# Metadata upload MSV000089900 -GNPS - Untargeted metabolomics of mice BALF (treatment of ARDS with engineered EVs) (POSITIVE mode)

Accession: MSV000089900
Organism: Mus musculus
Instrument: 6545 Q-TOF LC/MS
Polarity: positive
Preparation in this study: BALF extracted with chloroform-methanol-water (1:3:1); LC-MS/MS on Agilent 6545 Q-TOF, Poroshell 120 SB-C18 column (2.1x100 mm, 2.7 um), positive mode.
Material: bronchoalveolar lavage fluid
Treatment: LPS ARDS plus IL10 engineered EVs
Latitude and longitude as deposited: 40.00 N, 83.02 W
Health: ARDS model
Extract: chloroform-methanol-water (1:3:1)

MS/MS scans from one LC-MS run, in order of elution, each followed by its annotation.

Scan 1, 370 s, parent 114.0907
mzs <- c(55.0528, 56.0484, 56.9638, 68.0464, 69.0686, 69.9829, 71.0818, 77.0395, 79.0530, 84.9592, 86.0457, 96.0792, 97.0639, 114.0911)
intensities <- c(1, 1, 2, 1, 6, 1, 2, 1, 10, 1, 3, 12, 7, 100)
annotation <- c("C4H7+ (loss of C2H5NO)", "C3H6N+ (loss of C3H6O)", NA, NA, "C5H9+ (loss of CH3NO)", NA, NA, NA, "C6H7+ (loss of H2O + NH3)", NA, NA, "C6H10N+ (loss of H2O)", "C6H9O+ (loss of NH3)", "precursor")
Assignment: The ion is C6H12NO+.

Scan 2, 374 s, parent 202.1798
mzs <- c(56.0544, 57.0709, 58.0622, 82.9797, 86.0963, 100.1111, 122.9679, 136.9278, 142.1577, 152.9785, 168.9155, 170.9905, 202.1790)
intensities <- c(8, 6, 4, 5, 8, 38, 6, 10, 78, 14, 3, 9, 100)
annotation <- c(NA, "C4H9+", NA, NA, "C5H12N+", "C6H14N+", NA, NA, "C9H20N+ (loss of C2H4O2)", NA, NA, NA, "precursor")
Assignment: C11H24NO2+; most likely C11H23NO2 as [M+H]+. No structure assigned. Likely class: Carboxylic acids and derivatives.

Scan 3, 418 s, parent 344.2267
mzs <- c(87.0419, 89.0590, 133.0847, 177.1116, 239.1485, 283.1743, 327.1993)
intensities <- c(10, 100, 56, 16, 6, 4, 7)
annotation <- c(NA, "C4H9O2+ (piece *CCOCCO)", "C6H13O3+ (piece *CCOCCOCCO)", "C8H17O4+ (piece *CCOCCOCCOCCO)", "C10H23O6+ (piece *OCCOCCOCCOCCOCCO)", "C12H27O7+ (piece *OCCOCCOCCOCCOCCOCCO)", "C14H31O8+ (loss of NH3)")
Assignment: Best structure, with high confidence: heptaethylene glycol, OCCOCCOCCOCCOCCOCCOCCO (C14H30O8, [M+NH4]+).
Candidates for C14H30O8 [M+NH4]+, with the chance of each: heptaethylene glycol, OCCOCCOCCOCCOCCOCCOCCO 0.93 | other 0.07

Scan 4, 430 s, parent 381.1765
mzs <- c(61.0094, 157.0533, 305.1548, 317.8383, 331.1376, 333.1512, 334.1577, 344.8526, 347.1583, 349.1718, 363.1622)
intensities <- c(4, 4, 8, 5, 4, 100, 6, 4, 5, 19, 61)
annotation <- c("C2H2FO+", NA, NA, NA, NA, NA, "C22H21FNO+ (loss of CH2FN)", NA, NA, "C22H22FN2O+ (loss of CHF)", "C23H21F2N2+ (loss of H2O)")
Assignment: Formula C23H22F2N2O ([M+H]+), rings plus double bonds: 13. No structure assigned.

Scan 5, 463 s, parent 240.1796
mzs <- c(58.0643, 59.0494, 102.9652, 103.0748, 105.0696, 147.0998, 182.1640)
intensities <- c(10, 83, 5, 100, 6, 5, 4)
annotation <- c(NA, "C3H7O+", NA, "C5H11O2+ (piece *CCOCCOC)", "C8H9+", "C7H15O3+ (piece *CCOCCOCCOC)", NA)
Assignment: Best structure, with high confidence: Tetraglyme, COCCOCCOCCOCCOC (C10H22O5, [M+NH4]+). Likely class: Organooxygen compounds.
Candidates for C10H22O5 [M+NH4]+, with the chance of each: Tetraglyme, COCCOCCOCCOCCOC 0.93 | other 0.07

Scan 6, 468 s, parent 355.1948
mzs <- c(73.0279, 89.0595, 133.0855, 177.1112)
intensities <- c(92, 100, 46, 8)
annotation <- c("C3H5O2+", "C4H9O2+", "C6H13O3+", "C8H17O4+")
Assignment: C15H31O9+; most likely C15H30O9 as [M+H]+. No structure assigned. Likely class: Carboxylic acids and derivatives.
Candidates for C15H30O9 [M+H]+, with the chance of each: O=COCCOCCOCCOCCOCCOCCOCCO (in silico) 0.22 | other 0.78

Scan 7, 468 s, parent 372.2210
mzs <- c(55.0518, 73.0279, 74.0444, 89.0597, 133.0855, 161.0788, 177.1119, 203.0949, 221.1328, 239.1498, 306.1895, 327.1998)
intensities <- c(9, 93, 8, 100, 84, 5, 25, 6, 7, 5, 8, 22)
annotation <- c(NA, "C3H5O2+", NA, "C4H9O2+", "C6H13O3+", "C7H13O4+", "C8H17O4+", NA, NA, NA, "C14H28NO6+ (loss of CH6O3)", "C14H31O8+ (loss of CH3NO)")
Assignment: C15H34NO9+; most likely C15H30O9 as [M+NH4]+. No structure assigned. Likely class: Carboxylic acids and derivatives.
Candidates for C15H30O9 [M+NH4]+, with the chance of each: O=COCCOCCOCCOCCOCCOCCOCCO (in silico) 0.22 | O=C(O)CCOCCOCCOCCOCCOCCOCCO 0.05 | other 0.73

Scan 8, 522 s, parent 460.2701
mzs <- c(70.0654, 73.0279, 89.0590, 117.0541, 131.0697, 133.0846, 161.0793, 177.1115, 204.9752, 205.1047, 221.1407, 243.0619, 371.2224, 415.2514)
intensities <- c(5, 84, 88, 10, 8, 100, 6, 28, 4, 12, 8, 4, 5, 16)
annotation <- c(NA, "C3H5O2+", "C4H9O2+", "C5H9O3+", "C6H11O3+", "C6H13O3+", "C7H13O4+", "C8H17O4+", NA, "C9H17O5+", NA, NA, "C16H35O9+ (loss of C3H7NO2)", "C18H39O10+ (loss of CH3NO)")
Assignment: C19H42NO11+; most likely C19H38O11 as [M+NH4]+. No structure assigned. Likely class: Carboxylic acids and derivatives.
Candidates for C19H38O11 [M+NH4]+, with the chance of each: O=COCCOCCOCCOCCOCCOCCOCCOCCOCCO (in silico) 0.21 | other 0.79

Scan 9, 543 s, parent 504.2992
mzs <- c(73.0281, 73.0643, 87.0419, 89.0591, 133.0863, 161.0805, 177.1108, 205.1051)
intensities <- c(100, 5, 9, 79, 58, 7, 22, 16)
annotation <- c("C3H5O2+", "C4H9O+", NA, "C4H9O2+", "C6H13O3+", "C7H13O4+", "C8H17O4+", "C9H17O5+")
Assignment: C21H46NO12+; most likely C21H42O12 as [M+NH4]+. No structure assigned. Likely class: Carboxylic acids and derivatives.

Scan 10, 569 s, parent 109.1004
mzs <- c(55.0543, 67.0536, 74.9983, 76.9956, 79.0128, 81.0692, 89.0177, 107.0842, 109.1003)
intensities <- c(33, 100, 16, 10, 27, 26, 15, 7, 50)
annotation <- c("C4H7+ (loss of C4H6)", "C5H7+ (loss of C3H6)", NA, NA, NA, "C6H9+ (loss of C2H4)", NA, NA, "precursor")
Assignment: The ion is C8H13+.

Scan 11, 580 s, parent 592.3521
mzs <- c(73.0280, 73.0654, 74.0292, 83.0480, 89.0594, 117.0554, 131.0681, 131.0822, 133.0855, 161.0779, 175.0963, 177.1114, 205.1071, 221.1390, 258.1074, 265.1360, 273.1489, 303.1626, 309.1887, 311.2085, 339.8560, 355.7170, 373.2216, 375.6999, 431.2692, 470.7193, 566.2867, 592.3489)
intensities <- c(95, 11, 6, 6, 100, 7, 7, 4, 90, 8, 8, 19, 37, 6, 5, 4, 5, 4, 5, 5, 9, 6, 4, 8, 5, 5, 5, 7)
annotation <- c("C3H5O2+", "C4H9O+", NA, "C5H7O+", "C4H9O2+", "C5H9O3+", NA, NA, "C6H13O3+", NA, "C8H15O4+", "C8H17O4+", "C9H17O5+", "C10H21O5+", NA, NA, "C17H21O3+", NA, "C14H29O7+", NA, NA, NA, NA, NA, NA, NA, NA, "precursor")
Assignment: C25H54NO14+; most likely C25H50O14 as [M+NH4]+. No structure assigned. Likely class: Carboxylic acids and derivatives.
Candidates for C25H50O14 [M+NH4]+, with the chance of each: O=COCCOCCOCCOCCOCCOCCOCCOCCOCCOCCOCCOCCO (in silico) 0.19 | COC(=O)COCCOCCOCCOCCOCCOCCOCCOCCOCCOCCOCCO 0.05 | O=C(O)CCOCCOCCOCCOCCOCCOCCOCCOCCOCCOCCOCCO 0.04 | other 0.72

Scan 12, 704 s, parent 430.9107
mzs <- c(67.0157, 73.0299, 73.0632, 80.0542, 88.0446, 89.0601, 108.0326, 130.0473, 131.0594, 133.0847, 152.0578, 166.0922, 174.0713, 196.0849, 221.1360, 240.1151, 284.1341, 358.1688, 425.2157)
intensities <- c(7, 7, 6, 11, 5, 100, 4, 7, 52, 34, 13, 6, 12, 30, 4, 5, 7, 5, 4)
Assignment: Unassigned.
